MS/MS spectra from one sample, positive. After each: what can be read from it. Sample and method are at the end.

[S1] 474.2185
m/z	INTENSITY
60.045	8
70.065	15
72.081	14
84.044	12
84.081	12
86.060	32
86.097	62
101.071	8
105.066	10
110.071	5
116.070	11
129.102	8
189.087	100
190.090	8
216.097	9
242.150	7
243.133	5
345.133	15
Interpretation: Ion C19H32N5O9+, likely [M+H]+ of C19H31N5O9; structure open. RT = 50 s.
Annotated peaks: 60.045 C2H6NO+; 70.065 C4H8N+; 72.081 C4H10N+; 84.044 C4H6NO+; 84.081 C5H10N+; 86.060 C4H8NO+; 86.097 C5H12N+; 101.071 C4H9N2O+; 105.066 C3H9N2O2+; 110.071 C5H8N3+; 116.070 C5H10NO2+; 129.102 C6H13N2O+; 189.087 C7H13N2O4+; 216.097 C8H14N3O4+; 242.150 C11H20N3O3+; 345.133 C17H19N3O5+•

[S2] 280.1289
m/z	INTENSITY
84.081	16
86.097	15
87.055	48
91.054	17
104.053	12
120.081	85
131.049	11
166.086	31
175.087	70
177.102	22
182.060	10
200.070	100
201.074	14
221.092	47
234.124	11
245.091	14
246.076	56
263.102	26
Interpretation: C13H17N3O4, seen as [M+H]+. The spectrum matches asparaginyl-phenylalanine, NC(=O)CC(N)C(=O)NC(Cc1ccccc1)C(=O)O (MSI level 2). Class: Carboxylic acids and derivatives. RT = 52 s.
Annotated peaks: 84.081 C5H10N+; 86.097 C5H12N+; 87.055 C3H7N2O+; 91.054 C7H7+ benzyl/tropylium; 120.081 C8H10N+ phenylalanine immonium; 131.049 C9H7O+; 166.086 C9H12NO2+ (*NC(Cc1ccccc1)C(=O)O); 175.087 C10H11N2O+; 177.102 C10H13N2O+; 182.060 C12H8NO+ (CH10N2O3 lost); 200.070 C12H10NO2+ (CH8N2O2 lost); 221.092 C11H13N2O3+ (*C(N)C(=O)NC(Cc1ccccc1)C(=O)O); 234.124 C12H16N3O2+ (CH2O2 lost); 245.091 C13H13N2O3+ (H2O + NH3 lost); 263.102 C13H15N2O4+ (NH3 lost)

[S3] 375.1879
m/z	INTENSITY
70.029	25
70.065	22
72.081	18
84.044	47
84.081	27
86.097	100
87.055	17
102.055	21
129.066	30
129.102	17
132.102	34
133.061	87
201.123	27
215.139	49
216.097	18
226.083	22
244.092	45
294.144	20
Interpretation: Ion C15H27N4O7+, likely [M+H]+ of C15H26N4O7; structure open. RT = 53 s.
Annotated peaks: 70.029 C3H4NO+; 70.065 C4H8N+; 72.081 C4H10N+; 84.044 C4H6NO+; 84.081 C5H10N+; 86.097 C5H12N+; 87.055 C3H7N2O+; 102.055 C4H8NO2+; 129.066 C5H9N2O2+; 129.102 C6H13N2O+; 132.102 C6H14NO2+; 133.061 C4H9N2O3+; 201.123 C9H17N2O3+; 215.139 C10H19N2O3+; 216.097 C8H14N3O4+; 226.083 C9H12N3O4+; 244.092 C9H14N3O5+; 294.144 C14H20N3O4+ (CH7NO3 lost)

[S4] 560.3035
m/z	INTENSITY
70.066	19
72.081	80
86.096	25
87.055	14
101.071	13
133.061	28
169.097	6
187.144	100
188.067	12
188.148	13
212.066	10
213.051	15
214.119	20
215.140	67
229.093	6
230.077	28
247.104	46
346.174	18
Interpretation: Ion C23H42N7O9+, likely [M+H]+ of C23H41N7O9; structure open. Class: Carboxylic acids and derivatives. RT = 54 s.
Annotated peaks: 70.066 C4H8N+; 72.081 C4H10N+; 86.096 C5H12N+; 87.055 C3H7N2O+; 101.071 C4H9N2O+; 133.061 C4H9N2O3+; 169.097 C8H13N2O2+; 187.144 C9H19N2O2+; 212.066 C8H10N3O4+; 214.119 C9H16N3O3+; 215.140 C10H19N2O3+; 230.077 C8H12N3O5+; 247.104 C8H15N4O5+

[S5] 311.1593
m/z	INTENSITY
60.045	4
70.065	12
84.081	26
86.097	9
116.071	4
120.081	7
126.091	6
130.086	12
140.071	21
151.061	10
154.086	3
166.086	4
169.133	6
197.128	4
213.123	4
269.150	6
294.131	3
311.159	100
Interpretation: Best ion formula, uncertain: C15H23N2O5+. RT = 54 s.
Annotated peaks: 60.045 C2H6NO+; 70.065 C4H8N+; 84.081 C5H10N+; 86.097 C5H12N+; 116.071 C5H10NO2+; 120.081 C8H10N+; 126.091 C7H12NO+; 130.086 C6H12NO2+; 140.071 C7H10NO2+; 154.086 C8H12NO2+; 166.086 C9H12NO2+; 169.133 C9H17N2O+; 197.128 C10H17N2O2+; 213.123 C10H17N2O3+ (C5H6O2 lost); 269.150 C13H21N2O4+ (C2H2O lost); 311.159 precursor

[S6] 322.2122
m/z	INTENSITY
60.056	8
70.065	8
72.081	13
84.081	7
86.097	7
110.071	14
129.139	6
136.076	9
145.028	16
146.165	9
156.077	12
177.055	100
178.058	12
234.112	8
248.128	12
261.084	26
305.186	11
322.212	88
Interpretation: Ion C17H28N3O3+, likely [M+H]+ of C17H27N3O3; structure open. RT = 55 s.
Annotated peaks: 70.065 C4H8N+; 72.081 C4H10N+; 84.081 C5H10N+; 86.097 C5H12N+; 110.071 C5H8N3+; 129.139 C7H17N2+; 136.076 C8H10NO+; 145.028 C9H5O2+; 146.165 C7H20N3+; 156.077 C6H10N3O2+; 177.055 C10H9O3+; 234.112 C13H16NO3+ (C4H12N2 lost); 248.128 C14H18NO3+ (C3H10N2 lost); 305.186 C17H25N2O3+ (NH3 lost); 322.212 precursor
Candidates for C17H27N3O3 [M+H]+, with the chance of each: COc1cc(C=CC(=O)NCCCCNCCCN)ccc1O: 30%; COc1cc(C=CC(=O)NCCCNCCCCN)ccc1O (in silico): 5%; none of these: 65%

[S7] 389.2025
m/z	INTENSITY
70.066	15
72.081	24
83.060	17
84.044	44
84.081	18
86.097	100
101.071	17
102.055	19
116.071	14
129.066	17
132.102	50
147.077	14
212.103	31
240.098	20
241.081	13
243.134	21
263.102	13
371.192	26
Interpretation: Ion C16H29N4O7+, likely [M+H]+ of C16H28N4O7; structure open. Class: Carboxylic acids and derivatives. RT = 56 s.
Annotated peaks: 70.066 C4H8N+; 72.081 C4H10N+; 83.060 C4H7N2+; 84.044 C4H6NO+; 84.081 C5H10N+; 86.097 C5H12N+; 101.071 C4H9N2O+; 102.055 C4H8NO2+; 116.071 C5H10NO2+; 129.066 C5H9N2O2+; 132.102 C6H14NO2+; 147.077 C5H11N2O3+; 212.103 C9H14N3O3+; 240.098 C10H14N3O4+; 241.081 C10H13N2O5+; 243.134 C11H19N2O4+; 263.102 C13H15N2O4+; 371.192 C16H27N4O6+ (H2O lost)
Candidates for C16H28N4O7 [M+H]+, with the chance of each: Gln-Glu-Leu, CC(C)CC(NC(=O)C(CCC(=O)O)NC(=O)C(N)CCC(N)=O)C(=O)O: 34%; Gln-Glu-Ile, CCC(C)C(NC(=O)C(CCC(=O)O)NC(=O)C(N)CCC(N)=O)C(=O)O: 9%; Glu-Gln-Leu, CC(C)CC(NC(=O)C(CCC(N)=O)NC(=O)C(N)CCC(=O)O)C(=O)O: 8%; none of these: 49%

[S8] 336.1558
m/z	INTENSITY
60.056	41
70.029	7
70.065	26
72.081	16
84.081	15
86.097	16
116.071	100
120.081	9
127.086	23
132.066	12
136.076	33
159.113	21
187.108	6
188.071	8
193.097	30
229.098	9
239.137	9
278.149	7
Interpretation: Ion C16H22N3O5+, likely [M+H]+ of C16H21N3O5; structure open. Class: Carboxylic acids and derivatives. RT = 58 s.
Annotated peaks: 70.029 C3H4NO+; 70.065 C4H8N+; 72.081 C4H10N+; 84.081 C5H10N+; 86.097 C5H12N+; 116.071 C5H10NO2+; 120.081 C8H10N+; 127.086 C6H11N2O+; 132.066 C5H10NO3+; 136.076 C8H10NO+; 159.113 C7H15N2O2+; 187.108 C8H15N2O3+; 188.071 C11H10NO2+; 193.097 C10H13N2O2+; 229.098 C13H13N2O2+; 278.149 C14H20N3O3+ (C2H2O2 lost)
Candidates for C16H21N3O5 [M+H]+, with the chance of each: Gly-Tyr-Pro, NCC(=O)NC(Cc1ccc(O)cc1)C(=O)N1CCCC1C(=O)O: 48%; none of these: 52%

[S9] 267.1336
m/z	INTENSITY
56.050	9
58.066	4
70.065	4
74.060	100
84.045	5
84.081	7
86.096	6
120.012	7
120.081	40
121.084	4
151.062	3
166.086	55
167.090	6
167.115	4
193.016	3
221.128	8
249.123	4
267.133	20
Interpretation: [M+H]+ of H-Thr-Phe-OH (C13H18N2O4); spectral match. CC(O)C(N)C(=O)NC(Cc1ccccc1)C(=O)O. RT = 58 s.
Annotated peaks: 56.050 C3H6N+; 58.066 C3H8N+; 70.065 C4H8N+; 74.060 C3H8NO+; 84.045 C4H6NO+; 84.081 C5H10N+; 86.096 C5H12N+; 120.081 C8H10N+ phenylalanine immonium; 166.086 C9H12NO2+ (*NC(Cc1ccccc1)C(=O)O); 221.128 C12H17N2O2+ (CH2O2 lost); 249.123 C13H17N2O3+ (H2O lost); 267.133 precursor

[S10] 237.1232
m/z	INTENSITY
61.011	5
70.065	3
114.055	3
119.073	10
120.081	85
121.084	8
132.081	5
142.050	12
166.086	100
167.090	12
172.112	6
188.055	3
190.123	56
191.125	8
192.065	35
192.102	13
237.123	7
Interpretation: Ion formula C12H17N2O3+; adduct and structure open. Class: Carboxylic acids and derivatives. RT = 59 s.
Annotated peaks: 119.073 C8H9N+•; 120.081 C8H10N+; 132.081 C9H10N+; 142.050 C6H8NO3+ (C6H9N lost); 166.086 C9H12NO2+ (C3H5NO lost); 192.065 C10H10NO3+ (C2H7N lost); 192.102 C11H14NO2+ (CH3NO lost); 237.123 precursor
Candidates for C12H16N2O3 [M+H]+, with the chance of each: Ala-phe, CC(N)C(=O)NC(Cc1ccccc1)C(=O)O: 29%; 2-(ethylcarbamoylamino)-3-phenylpropanoic acid, CCNC(=O)NC(Cc1ccccc1)C(=O)O: 8%; beta-Ala-Phe, NCCC(=O)NC(Cc1ccccc1)C(=O)O: 3%; none of these: 60%

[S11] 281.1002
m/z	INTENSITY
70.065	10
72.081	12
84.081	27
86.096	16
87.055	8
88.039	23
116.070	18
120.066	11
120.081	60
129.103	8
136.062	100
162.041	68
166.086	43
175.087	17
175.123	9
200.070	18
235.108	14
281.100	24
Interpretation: Ion C10H13N6O4+, likely [M+H]+ of C10H12N6O4; structure open. RT = 60 s.
Annotated peaks: 70.065 C4H8N+; 72.081 C4H10N+; 84.081 C5H10N+; 87.055 C3H7N2O+; 88.039 C3H6NO2+; 116.070 C5H10NO2+; 120.066 C4H10NO3+; 136.062 C5H6N5+; 162.041 C6H4N5O+; 281.100 precursor
Candidates for C10H12N6O4 [M+H]+, with the chance of each: 3-hydroxy-2-(7H-purin-6-ylcarbamoylamino)butanoic acid, CC(O)C(NC(=O)Nc1ncnc2nc[nH]c12)C(=O)O: 47%; none of these: 53%

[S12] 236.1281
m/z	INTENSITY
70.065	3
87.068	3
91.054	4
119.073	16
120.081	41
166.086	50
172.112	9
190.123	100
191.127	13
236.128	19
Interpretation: Ion C13H18NO3+, likely [M+H]+ of C13H17NO3; structure open. RT = 60 s.
Annotated peaks: 119.073 C8H9N+•; 120.081 C8H10N+; 166.086 C9H12NO2+ (C4H6O lost); 172.112 C12H14N+ (CH2O2 + H2O lost); 190.123 C12H16NO+ (CH2O2 lost); 236.128 precursor
Candidates for C13H17NO3 [M+H]+, with the chance of each: 2-(2-methylpropanoylamino)-3-phenylpropanoic acid, CC(C)C(=O)NC(Cc1ccccc1)C(=O)O: 8%; CC(=O)C(C)NC(Cc1ccccc1)C(=O)O (in silico): 6%; Phe-C4:0, CCCC(=O)NC(Cc1ccccc1)C(=O)O: 5%; none of these: 81%

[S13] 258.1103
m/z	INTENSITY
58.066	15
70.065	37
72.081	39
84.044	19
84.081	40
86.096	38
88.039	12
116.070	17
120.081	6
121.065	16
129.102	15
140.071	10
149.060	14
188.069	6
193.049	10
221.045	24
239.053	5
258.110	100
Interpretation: Ion C13H17NNaO3+, likely [M+Na]+ of C13H17NO3; structure open. Another ion of the same compound would help confirm this. RT = 61 s.
Annotated peaks: 58.066 C3H8N+; 70.065 C4H8N+; 72.081 C4H10N+; 84.044 C4H6NO+; 84.081 C5H10N+; 86.096 C5H12N+; 88.039 C3H6NO2+; 116.070 C5H10NO2+; 120.081 C8H10N+; 121.065 C8H9O+; 140.071 C7H10NO2+; 149.060 C9H9O2+; 188.069 C9H11NNaO2+ (C4H6O lost); 258.110 precursor

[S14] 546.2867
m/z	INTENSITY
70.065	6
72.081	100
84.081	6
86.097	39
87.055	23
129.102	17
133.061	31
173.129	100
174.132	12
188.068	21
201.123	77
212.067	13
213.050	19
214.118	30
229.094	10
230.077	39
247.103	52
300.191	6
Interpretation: Ion C22H40N7O9+, likely [M+H]+ of C22H39N7O9; structure open. Class: Carboxylic acids and derivatives. RT = 62 s.
Annotated peaks: 70.065 C4H8N+; 72.081 C4H10N+; 84.081 C5H10N+; 86.097 C5H12N+; 87.055 C3H7N2O+; 129.102 C6H13N2O+; 133.061 C4H9N2O3+; 173.129 C8H17N2O2+; 188.068 C7H6N7+; 201.123 C9H17N2O3+; 212.067 C8H10N3O4+; 213.050 C8H9N2O5+; 214.118 C9H16N3O3+; 229.094 C8H13N4O4+; 247.103 C8H15N4O5+; 300.191 C14H26N3O4+

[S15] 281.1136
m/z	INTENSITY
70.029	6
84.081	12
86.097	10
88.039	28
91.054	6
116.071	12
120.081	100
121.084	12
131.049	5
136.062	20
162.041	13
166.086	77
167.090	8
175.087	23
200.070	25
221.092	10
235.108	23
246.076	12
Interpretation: Tentative: Asp-Phe (C13H16N2O5, [M+H]+), NC(CC(=O)O)C(=O)NC(Cc1ccccc1)C(=O)O, or a close isomer. RT = 64 s.
Annotated peaks: 70.029 C3H4NO+; 88.039 C3H6NO2+; 91.054 C7H7+; 120.081 C8H10N+; 131.049 C9H7O+; 166.086 C9H12NO2+; 175.087 C10H11N2O+; 200.070 C12H10NO2+ (CH7NO3 lost); 221.092 C11H13N2O3+ (C2H4O2 lost); 235.108 C12H15N2O3+ (CH2O2 lost); 246.076 C13H12NO4+ (H2O + NH3 lost)

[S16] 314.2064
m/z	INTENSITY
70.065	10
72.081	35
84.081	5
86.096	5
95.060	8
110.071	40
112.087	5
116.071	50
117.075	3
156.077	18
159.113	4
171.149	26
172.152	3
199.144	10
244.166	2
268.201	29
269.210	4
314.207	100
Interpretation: Ion C15H28N3O4+, likely [M+H]+ of C15H27N3O4; structure open. RT = 64 s.
Annotated peaks: 70.065 C4H8N+; 72.081 C4H10N+; 84.081 C5H10N+; 86.096 C5H12N+; 95.060 C5H7N2+; 110.071 C5H8N3+; 112.087 C5H10N3+; 116.071 C5H10NO2+; 156.077 C6H10N3O2+; 159.113 C7H15N2O2+; 171.149 C9H19N2O+; 199.144 C10H19N2O2+; 244.166 C11H22N3O3+ (C4H6O lost); 268.201 C14H26N3O2+ (CH2O2 lost); 314.207 precursor
Candidates for C15H27N3O4 [M+H]+, with the chance of each: Val-Val-Pro, CC(C)C(N)C(=O)NC(C(=O)N1CCCC1C(=O)O)C(C)C: 16%; none of these: 84%

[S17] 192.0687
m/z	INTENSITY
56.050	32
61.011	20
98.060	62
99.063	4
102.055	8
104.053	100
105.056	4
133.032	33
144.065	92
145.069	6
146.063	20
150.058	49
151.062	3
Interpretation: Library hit: N-acetyl-dl-methionine; C7H13NO3S; [M+H]+; S(C)CCC(NC(C)=O)C(=O)O. The spectrum does not separate it from CCCC(=O)NC(CS)C(=O)O. RT = 64 s.
Annotated peaks: 56.050 C3H6N+; 61.011 C2H5S+; 98.060 C5H8NO+ (C2H6O2S lost); 102.055 C4H8NO2+ (C3H6OS lost); 104.053 C4H10NS+ (C3H4O3 lost); 133.032 C5H9O2S+ (C2H5NO lost); 144.065 C6H10NO3+ (CH4S lost); 146.063 C6H12NOS+ (CH2O2 lost); 150.058 C5H12NO2S+ (C2H2O lost)

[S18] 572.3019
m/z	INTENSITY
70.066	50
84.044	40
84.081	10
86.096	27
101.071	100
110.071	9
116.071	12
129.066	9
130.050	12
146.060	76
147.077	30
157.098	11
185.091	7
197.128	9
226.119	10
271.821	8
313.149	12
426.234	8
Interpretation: Ion C24H42N7O9+, likely [M+H]+ of C24H41N7O9; structure open. Class: Polypeptides. RT = 65 s.
Annotated peaks: 70.066 C4H8N+; 84.044 C4H6NO+; 84.081 C5H10N+; 86.096 C5H12N+; 101.071 C4H9N2O+; 110.071 C5H8N3+; 116.071 C5H10NO2+; 129.066 C5H9N2O2+; 130.050 C5H8NO3+; 146.060 C9H8NO+; 147.077 C5H11N2O3+; 157.098 C7H13N2O2+; 185.091 C8H13N2O3+; 197.128 C10H17N2O2+; 226.119 C10H16N3O3+; 426.234 C19H32N5O6+

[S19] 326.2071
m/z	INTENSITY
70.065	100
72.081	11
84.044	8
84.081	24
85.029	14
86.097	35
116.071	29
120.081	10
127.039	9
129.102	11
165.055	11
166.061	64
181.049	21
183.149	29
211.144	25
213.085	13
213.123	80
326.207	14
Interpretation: Ion C16H28N3O4+, likely [M+H]+ of C16H27N3O4; structure open. Class: Polypeptides. RT = 65 s.
Annotated peaks: 70.065 C4H8N+; 72.081 C4H10N+; 84.044 C4H6NO+; 84.081 C5H10N+; 85.029 C4H5O2+; 86.097 C5H12N+; 116.071 C5H10NO2+; 120.081 C8H10N+; 127.039 C6H7O3+; 129.102 C6H13N2O+; 165.055 C9H9O3+; 166.061 C7H8N3O2+; 181.049 C9H9O4+; 183.149 C10H19N2O+; 211.144 C11H19N2O2+; 213.123 C10H17N2O3+; 326.207 precursor
Candidates for C16H27N3O4 [M+H]+, with the chance of each: Ile-Pro-Pro, CCC(C)C(N)C(=O)N1CCCC1C(=O)N1CCCC1C(=O)O: 16%; Leu-Pro-Pro, CC(C)CC(N)C(=O)N1CCCC1C(=O)N1CCCC1C(=O)O: 14%; none of these: 70%

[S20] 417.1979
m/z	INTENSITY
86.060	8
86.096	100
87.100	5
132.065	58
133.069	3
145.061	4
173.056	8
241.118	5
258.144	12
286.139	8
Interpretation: Ion C17H29N4O8+, likely [M+H]+ of C17H28N4O8; structure open. Class: Carboxylic acids and derivatives. RT = 66 s.
Annotated peaks: 86.060 C4H8NO+; 86.096 C5H12N+; 132.065 C5H10NO3+; 145.061 C5H9N2O3+; 173.056 C6H9N2O4+; 241.118 C11H17N2O4+; 258.144 C11H20N3O4+; 286.139 C12H20N3O5+
Candidates for C17H28N4O8 [M+H]+, with the chance of each: CCC(C)C(NC(=O)C(CC(=O)O)NC(=O)CN)C(=O)N1CC(O)CC1C(=O)O (in silico): 7%; CC(C)CC(NC(=O)CNC(=O)C(N)CC(=O)O)C(=O)N1CC(O)CC1C(=O)O (in silico): 7%; CCC(C)C(NC(=O)CNC(=O)C(N)CC(=O)O)C(=O)N1CC(O)CC1C(=O)O (in silico): 4%; none of these: 82%

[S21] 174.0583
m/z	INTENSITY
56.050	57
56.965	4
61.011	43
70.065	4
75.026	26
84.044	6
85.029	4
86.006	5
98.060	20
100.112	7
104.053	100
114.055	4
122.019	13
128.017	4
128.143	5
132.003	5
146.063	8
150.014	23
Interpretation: Ion formula C7H12NO2S+; adduct and structure open. RT = 67 s.
Annotated peaks: 56.050 C3H6N+; 61.011 C2H5S+; 70.065 C4H8N+; 75.026 C3H7S+ (C4H5NO2 lost); 84.044 C4H6NO+ (C3H6OS lost); 85.029 C4H5O2+ (C3H7NS lost); 86.006 C3H4NS+ (C4H8O2 lost); 98.060 C5H8NO+ (C2H4OS lost); 104.053 C4H10NS+ (C3H2O2 lost); 114.055 C5H8NO2+ (C2H4S lost); 122.019 C7H6S+•; 128.017 C5H6NOS+ (C2H6O lost); 146.063 C6H12NOS+ (CO lost)

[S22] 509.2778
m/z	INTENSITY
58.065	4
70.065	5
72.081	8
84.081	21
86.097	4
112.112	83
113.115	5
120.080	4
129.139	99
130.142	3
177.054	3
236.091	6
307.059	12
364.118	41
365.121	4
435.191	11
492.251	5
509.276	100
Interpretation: Ion C28H37N4O5+, likely [M+H]+ of C28H36N4O5; structure open. RT = 70 s.
Annotated peaks: 58.065 C3H8N+; 70.065 C4H8N+; 72.081 C4H10N+; 84.081 C5H10N+; 86.097 C5H12N+; 112.112 C7H14N+; 129.139 C7H17N2+; 236.091 C12H14NO4+; 364.118 C21H18NO5+; 435.191 C25H27N2O5+ (C3H10N2 lost); 492.251 C28H34N3O5+ (NH3 lost); 509.276 precursor

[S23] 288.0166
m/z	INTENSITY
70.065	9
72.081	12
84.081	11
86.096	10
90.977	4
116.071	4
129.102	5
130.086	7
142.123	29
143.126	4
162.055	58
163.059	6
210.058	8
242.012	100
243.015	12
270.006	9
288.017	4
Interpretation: Ion C10H10NO7S+, likely [M+H]+ of C10H9NO7S; structure open. RT = 73 s.
Annotated peaks: 162.055 C9H8NO2+; 242.012 C9H8NO5S+ (CH2O2 lost); 270.006 C10H8NO6S+ (H2O lost); 288.017 precursor
Candidates for C10H9NO7S [M+H]+, with the chance of each: O=C(O)CC1C(=O)Nc2ccc(OS(=O)(=O)O)cc21 (in silico): 11%; none of these: 89%

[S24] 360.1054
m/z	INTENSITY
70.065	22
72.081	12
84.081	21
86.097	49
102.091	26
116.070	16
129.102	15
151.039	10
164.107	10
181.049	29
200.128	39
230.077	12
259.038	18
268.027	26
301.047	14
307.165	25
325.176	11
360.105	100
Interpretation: Ion C16H19NNaO7+, likely [M+Na]+ of C16H19NO7; structure open. Another ion of the same compound would help confirm this. RT = 74 s.
Annotated peaks: 70.065 C4H8N+; 72.081 C4H10N+; 84.081 C5H10N+; 86.097 C5H12N+; 102.091 C5H12NO+; 116.070 C5H10NO2+; 151.039 C8H7O3+; 164.107 C10H14NO+; 181.049 C9H9O4+; 360.105 precursor

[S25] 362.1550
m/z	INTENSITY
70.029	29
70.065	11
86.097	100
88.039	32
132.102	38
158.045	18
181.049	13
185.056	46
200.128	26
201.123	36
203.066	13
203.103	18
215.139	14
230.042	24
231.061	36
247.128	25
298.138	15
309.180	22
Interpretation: Ion C14H24N3O8+, likely [M+H]+ of C14H23N3O8; structure open. RT = 75 s.
Annotated peaks: 70.029 C3H4NO+; 70.065 C4H8N+; 86.097 C5H12N+; 88.039 C3H6NO2+; 132.102 C6H14NO2+; 158.045 C6H8NO4+; 181.049 C9H9O4+; 185.056 C7H9N2O4+; 200.128 C10H18NO3+; 201.123 C9H17N2O3+; 203.066 C7H11N2O5+; 203.103 C8H15N2O4+; 215.139 C10H19N2O3+; 230.042 C9H10O7+•; 231.061 C8H11N2O6+; 247.128 C10H19N2O5+; 298.138 C13H20N3O5+ (CH2O2 + H2O lost)
Candidates for C14H23N3O8 [M+H]+, with the chance of each: Asp-Asp-Ile, CCC(C)C(NC(=O)C(CC(=O)O)NC(=O)C(N)CC(=O)O)C(=O)O: 12%; Asp-Asp-Leu, CC(C)CC(NC(=O)C(CC(=O)O)NC(=O)C(N)CC(=O)O)C(=O)O: 11%; none of these: 77%

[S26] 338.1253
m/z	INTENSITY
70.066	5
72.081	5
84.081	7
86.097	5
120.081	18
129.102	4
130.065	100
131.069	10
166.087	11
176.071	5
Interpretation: Ion C16H20NO7+, likely [M+H]+ of C16H19NO7; structure open. RT = 75 s.
Annotated peaks: 70.066 C4H8N+; 72.081 C4H10N+; 84.081 C5H10N+; 86.097 C5H12N+; 120.081 C8H10N+; 130.065 C9H8N+; 166.087 C9H12NO2+; 176.071 C10H10NO2+
Candidates for C16H19NO7 [M+H]+, with the chance of each: 1-DL-(Indole-3-acetyl)-myo-inositol, O=C(Cc1c[nH]c2ccccc12)OC1C(O)C(O)C(O)C(O)C1O: 22%; Iaa-glucose, O=C(Cc1c[nH]c2ccccc12)OC1OC(CO)C(O)C(O)C1O: 11%; none of these: 67%

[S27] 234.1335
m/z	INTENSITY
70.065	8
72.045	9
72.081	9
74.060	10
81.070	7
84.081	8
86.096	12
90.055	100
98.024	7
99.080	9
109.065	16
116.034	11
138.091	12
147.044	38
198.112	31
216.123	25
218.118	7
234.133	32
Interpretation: Ion C10H20NO5+, likely [M+H]+ of C10H19NO5; structure open. RT = 77 s.
Annotated peaks: 70.065 C4H8N+; 72.045 C3H6NO+; 72.081 C4H10N+; 74.060 C3H8NO+; 81.070 C6H9+; 84.081 C5H10N+; 86.096 C5H12N+; 90.055 C3H8NO2+; 98.024 C4H4NO2+; 99.080 C6H11O+; 109.065 C7H9O+; 116.034 C4H6NO3+; 138.091 C8H12NO+ (C2H8O4 lost); 198.112 C10H16NO3+ (2 H2O lost); 216.123 C10H18NO4+ (H2O lost); 234.133 precursor
Candidates for C10H19NO5 [M+H]+, with the chance of each: CC(O)C(C)(C)C(O)C(=O)NCCC(=O)O: 20%; CCC(C)(CO)C(O)C(=O)NCCC(=O)O (in silico): 10%; CC(C)(CCO)C(O)C(=O)NCCC(=O)O: 3%; none of these: 67%

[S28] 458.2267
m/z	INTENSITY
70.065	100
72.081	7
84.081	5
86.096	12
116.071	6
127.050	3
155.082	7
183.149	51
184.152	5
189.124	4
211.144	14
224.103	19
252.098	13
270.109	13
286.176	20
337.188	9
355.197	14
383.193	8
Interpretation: Ion C19H32N5O8+, likely [M+H]+ of C19H31N5O8; structure open. Class: Polypeptides. RT = 77 s.
Annotated peaks: 70.065 C4H8N+; 72.081 C4H10N+; 84.081 C5H10N+; 86.096 C5H12N+; 116.071 C5H10NO2+; 155.082 C7H11N2O2+; 183.149 C10H19N2O+; 189.124 C8H17N2O3+; 211.144 C11H19N2O2+; 224.103 C10H14N3O3+; 252.098 C11H14N3O4+; 270.109 C11H16N3O5+; 286.176 C13H24N3O4+; 337.188 C16H25N4O4+; 355.197 C16H27N4O5+; 383.193 C17H27N4O6+ (C2H5NO2 lost)

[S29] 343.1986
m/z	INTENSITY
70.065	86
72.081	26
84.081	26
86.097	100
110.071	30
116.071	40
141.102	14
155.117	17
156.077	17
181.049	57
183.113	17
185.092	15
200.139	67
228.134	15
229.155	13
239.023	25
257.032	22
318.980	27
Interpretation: Ion C15H27N4O5+, likely [M+H]+ of C15H26N4O5; structure open. Class: Carboxylic acids and derivatives. RT = 78 s.
Annotated peaks: 70.065 C4H8N+; 72.081 C4H10N+; 84.081 C5H10N+; 86.097 C5H12N+; 110.071 C5H8N3+; 116.071 C5H10NO2+; 141.102 C7H13N2O+; 155.117 C8H15N2O+; 156.077 C6H10N3O2+; 181.049 C9H9O4+; 183.113 C9H15N2O2+; 185.092 C8H13N2O3+; 200.139 C9H18N3O2+; 228.134 C10H18N3O3+; 229.155 C11H21N2O3+
Candidates for C15H26N4O5 [M+H]+, with the chance of each: Asn-Ile-Pro, CCC(C)C(NC(=O)C(N)CC(N)=O)C(=O)N1CCCC1C(=O)O: 11%; Asn-Leu-Pro, CC(C)CC(NC(=O)C(N)CC(N)=O)C(=O)N1CCCC1C(=O)O: 6%; none of these: 83%

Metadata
Organism: Mus musculus
MS platform: Q Exactive
Study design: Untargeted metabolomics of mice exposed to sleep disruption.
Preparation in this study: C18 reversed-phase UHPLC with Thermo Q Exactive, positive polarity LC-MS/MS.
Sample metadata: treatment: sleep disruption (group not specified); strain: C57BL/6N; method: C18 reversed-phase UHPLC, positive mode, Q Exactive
Data set: ONR MouseStudy
